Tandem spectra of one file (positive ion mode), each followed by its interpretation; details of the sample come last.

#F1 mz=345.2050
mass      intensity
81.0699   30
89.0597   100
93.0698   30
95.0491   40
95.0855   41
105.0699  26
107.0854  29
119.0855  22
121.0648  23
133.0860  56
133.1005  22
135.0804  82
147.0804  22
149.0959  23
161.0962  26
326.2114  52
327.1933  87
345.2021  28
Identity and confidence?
C21H29O4+; most likely C21H28O4 as [M+H]+. No structure assigned. Retention time: 216 s.
Ranked candidates for C21H28O4 [M+H]+: CC(=CCCC1C(=O)OC2OC21)CCC=C(C)CCCc1ccoc1 (in silico), p=0.11 | other, p=0.89
Peaks: 345.2021: C21H29O4+ precursor | 161.0962: C11H13O+ | 149.0959: C10H13O+ | 147.0804: C10H11O+ | 135.0804: C9H11O+ | 133.1005: C10H13+ | 121.0648: C8H9O+ | 119.0855: C9H11+ | 107.0854: C8H11+ | 105.0699: C8H9+ | 95.0855: C7H11+ | 95.0491: C6H7O+ | 93.0698: C7H9+ | 81.0699: C6H9+

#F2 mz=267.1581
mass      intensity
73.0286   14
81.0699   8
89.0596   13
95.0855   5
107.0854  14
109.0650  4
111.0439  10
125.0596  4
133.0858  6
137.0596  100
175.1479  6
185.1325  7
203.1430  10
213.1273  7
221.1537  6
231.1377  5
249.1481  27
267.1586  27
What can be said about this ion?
Ion formula C15H23O4+; adduct and structure open. Retention time: 215 s.
Peaks: 267.1586: C15H23O4+ precursor | 249.1481: C15H21O3+ (H2O lost) | 231.1377: C15H19O2+ (2 H2O lost) | 221.1537: C14H21O2+ (CH2O2 lost) | 213.1273: C15H17O+ (3 H2O lost) | 203.1430: C14H19O+ (CH2O2 + H2O lost) | 185.1325: C14H17+ (CH6O4 lost) | 175.1479: C13H19+ (C2H4O4 lost) | 137.0596: C8H9O2+ | 125.0596: C7H9O2+ | 111.0439: C6H7O2+ | 109.0650: C7H9O+ | 107.0854: C8H11+ | 95.0855: C7H11+ | 81.0699: C6H9+ | 73.0286: C3H5O2+

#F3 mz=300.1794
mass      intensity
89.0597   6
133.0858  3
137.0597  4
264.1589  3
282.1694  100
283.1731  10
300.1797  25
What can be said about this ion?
Formula only (level 4): ion C15H26NO5+; adduct uncertain. Retention time: 214 s.
Peaks: 300.1797: C15H26NO5+ precursor | 282.1694: C15H24NO4+ (H2O lost) | 137.0597: C8H9O2+ | 89.0597: C4H9O2+

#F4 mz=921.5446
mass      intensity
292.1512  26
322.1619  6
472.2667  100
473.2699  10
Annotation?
Not annotated. Retention time: 214 s.

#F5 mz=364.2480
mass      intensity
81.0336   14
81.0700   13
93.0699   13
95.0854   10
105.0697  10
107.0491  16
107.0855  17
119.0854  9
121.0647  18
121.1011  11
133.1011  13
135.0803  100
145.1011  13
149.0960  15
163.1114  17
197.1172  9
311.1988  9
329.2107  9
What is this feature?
Ion formula C21H34NO4+; adduct and structure open. Retention time: 222 s.
Peaks: 329.2107: C21H29O3+ (H2O + NH3 lost) | 197.1172: C11H17O3+ | 163.1114: C11H15O+ | 149.0960: C10H13O+ | 145.1011: C11H13+ | 135.0803: C9H11O+ | 133.1011: C10H13+ | 121.1011: C9H13+ | 121.0647: C8H9O+ | 119.0854: C9H11+ | 107.0855: C8H11+ | 107.0491: C7H7O+ | 105.0697: C8H9+ | 95.0854: C7H11+ | 93.0699: C7H9+ | 81.0700: C6H9+ | 81.0336: C5H5O+

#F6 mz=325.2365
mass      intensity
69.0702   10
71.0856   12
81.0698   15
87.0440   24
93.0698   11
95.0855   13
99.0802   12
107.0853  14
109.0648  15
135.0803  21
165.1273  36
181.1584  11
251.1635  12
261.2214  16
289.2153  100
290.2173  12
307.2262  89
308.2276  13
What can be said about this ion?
C19H33O4+; most likely C19H32O4 as [M+H]+. No structure assigned. Retention time: 212 s.
Peaks: 307.2262: C19H31O3+ (H2O lost) | 289.2153: C19H29O2+ (2 H2O lost) | 261.2214: C18H29O+ (CH2O2 + H2O lost) | 251.1635: C15H23O3+ (C4H10O lost) | 181.1584: C12H21O+ | 165.1273: C11H17O+ | 135.0803: C9H11O+ | 109.0648: C7H9O+ | 107.0853: C8H11+ | 99.0802: C6H11O+ | 95.0855: C7H11+ | 93.0698: C7H9+ | 87.0440: C4H7O2+ | 81.0698: C6H9+ | 71.0856: C5H11+ | 69.0702: C5H9+

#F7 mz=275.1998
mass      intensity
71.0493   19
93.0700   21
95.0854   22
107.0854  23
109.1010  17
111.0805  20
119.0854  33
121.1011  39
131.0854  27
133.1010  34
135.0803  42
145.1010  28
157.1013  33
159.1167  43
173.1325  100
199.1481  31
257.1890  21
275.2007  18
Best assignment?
Ion formula C18H27O2+; adduct and structure open. Likely class: Prenol lipids. Retention time: 222 s.
Peaks: 275.2007: C18H27O2+ precursor | 257.1890: C18H25O+ (H2O lost) | 199.1481: C15H19+ (C3H8O2 lost) | 173.1325: C13H17+ | 159.1167: C12H15+ | 157.1013: C12H13+ | 145.1010: C11H13+ | 135.0803: C9H11O+ | 133.1010: C10H13+ | 131.0854: C10H11+ | 121.1011: C9H13+ | 119.0854: C9H11+ | 111.0805: C7H11O+ | 109.1010: C8H13+ | 107.0854: C8H11+ | 95.0854: C7H11+ | 93.0700: C7H9+ | 71.0493: C4H7O+

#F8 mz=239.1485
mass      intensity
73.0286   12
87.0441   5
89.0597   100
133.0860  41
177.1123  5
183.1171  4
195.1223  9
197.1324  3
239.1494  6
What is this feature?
Ion formula C10H23O6+; adduct and structure open. Likely class: Organooxygen compounds. Retention time: 221 s.
Peaks: 239.1494: C10H23O6+ precursor | 195.1223: C8H19O5+ (C2H4O lost) | 177.1123: C8H17O4+ (C2H6O2 lost) | 133.0860: C6H13O3+ | 89.0597: C4H9O2+ | 87.0441: C4H7O2+ | 73.0286: C3H5O2+

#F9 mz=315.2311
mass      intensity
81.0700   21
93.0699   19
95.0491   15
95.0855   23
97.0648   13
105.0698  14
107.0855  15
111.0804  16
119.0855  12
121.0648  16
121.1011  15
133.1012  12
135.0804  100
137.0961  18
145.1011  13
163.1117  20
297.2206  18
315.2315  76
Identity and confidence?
C21H31O2+; most likely C21H30O2 as [M+H]+. No structure assigned. Retention time: 223 s.
Peaks: 315.2315: C21H31O2+ precursor | 297.2206: C21H29O+ (H2O lost) | 163.1117: C11H15O+ | 145.1011: C11H13+ | 137.0961: C9H13O+ | 135.0804: C9H11O+ | 133.1012: C10H13+ | 121.1011: C9H13+ | 121.0648: C8H9O+ | 119.0855: C9H11+ | 111.0804: C7H11O+ | 107.0855: C8H11+ | 105.0698: C8H9+ | 97.0648: C6H9O+ | 95.0855: C7H11+ | 95.0491: C6H7O+ | 93.0699: C7H9+ | 81.0700: C6H9+

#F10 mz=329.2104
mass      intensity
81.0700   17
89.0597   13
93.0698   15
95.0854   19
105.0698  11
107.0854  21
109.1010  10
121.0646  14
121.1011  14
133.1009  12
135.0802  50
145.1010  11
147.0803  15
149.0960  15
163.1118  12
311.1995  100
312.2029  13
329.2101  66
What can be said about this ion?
Ion formula C21H29O3+; adduct and structure open. Retention time: 218 s.
Peaks: 329.2101: C21H29O3+ precursor | 311.1995: C21H27O2+ (H2O lost) | 163.1118: C11H15O+ | 149.0960: C10H13O+ | 147.0803: C10H11O+ | 145.1010: C11H13+ | 135.0802: C9H11O+ | 133.1009: C10H13+ | 121.1011: C9H13+ | 121.0646: C8H9O+ | 109.1010: C8H13+ | 107.0854: C8H11+ | 105.0698: C8H9+ | 95.0854: C7H11+ | 93.0698: C7H9+ | 81.0700: C6H9+

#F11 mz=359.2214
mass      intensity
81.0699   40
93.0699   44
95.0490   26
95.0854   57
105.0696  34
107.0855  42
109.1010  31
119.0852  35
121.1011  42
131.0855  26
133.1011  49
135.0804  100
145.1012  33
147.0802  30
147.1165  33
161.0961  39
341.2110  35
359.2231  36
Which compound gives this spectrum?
Ion formula C22H31O4+; adduct and structure open. Retention time: 218 s.
Peaks: 359.2231: C22H31O4+ precursor | 341.2110: C22H29O3+ (H2O lost) | 161.0961: C11H13O+ | 147.1165: C11H15+ | 147.0802: C10H11O+ | 145.1012: C11H13+ | 135.0804: C9H11O+ | 133.1011: C10H13+ | 131.0855: C10H11+ | 121.1011: C9H13+ | 119.0852: C9H11+ | 109.1010: C8H13+ | 107.0855: C8H11+ | 105.0696: C8H9+ | 95.0854: C7H11+ | 95.0490: C6H7O+ | 93.0699: C7H9+ | 81.0699: C6H9+

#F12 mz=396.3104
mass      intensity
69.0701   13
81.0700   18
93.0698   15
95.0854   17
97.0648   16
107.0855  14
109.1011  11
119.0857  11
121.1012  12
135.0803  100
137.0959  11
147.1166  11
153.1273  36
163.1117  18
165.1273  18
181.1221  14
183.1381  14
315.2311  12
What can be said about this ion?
Ion formula C23H42NO4+; adduct and structure open. Retention time: 223 s.
Peaks: 315.2311: C21H31O2+ (C2H11NO2 lost) | 183.1381: C11H19O2+ | 181.1221: C11H17O2+ | 165.1273: C11H17O+ | 163.1117: C11H15O+ | 153.1273: C10H17O+ | 147.1166: C11H15+ | 137.0959: C9H13O+ | 135.0803: C9H11O+ | 121.1012: C9H13+ | 119.0857: C9H11+ | 109.1011: C8H13+ | 107.0855: C8H11+ | 97.0648: C6H9O+ | 95.0854: C7H11+ | 93.0698: C7H9+ | 81.0700: C6H9+ | 69.0701: C5H9+

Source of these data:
Source given for the study: environmental samples
MS platform: Q Exactive
Preparation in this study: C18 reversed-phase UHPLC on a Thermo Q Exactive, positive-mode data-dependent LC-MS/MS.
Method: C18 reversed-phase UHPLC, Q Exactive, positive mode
Title: EMP 500 Metabolomics
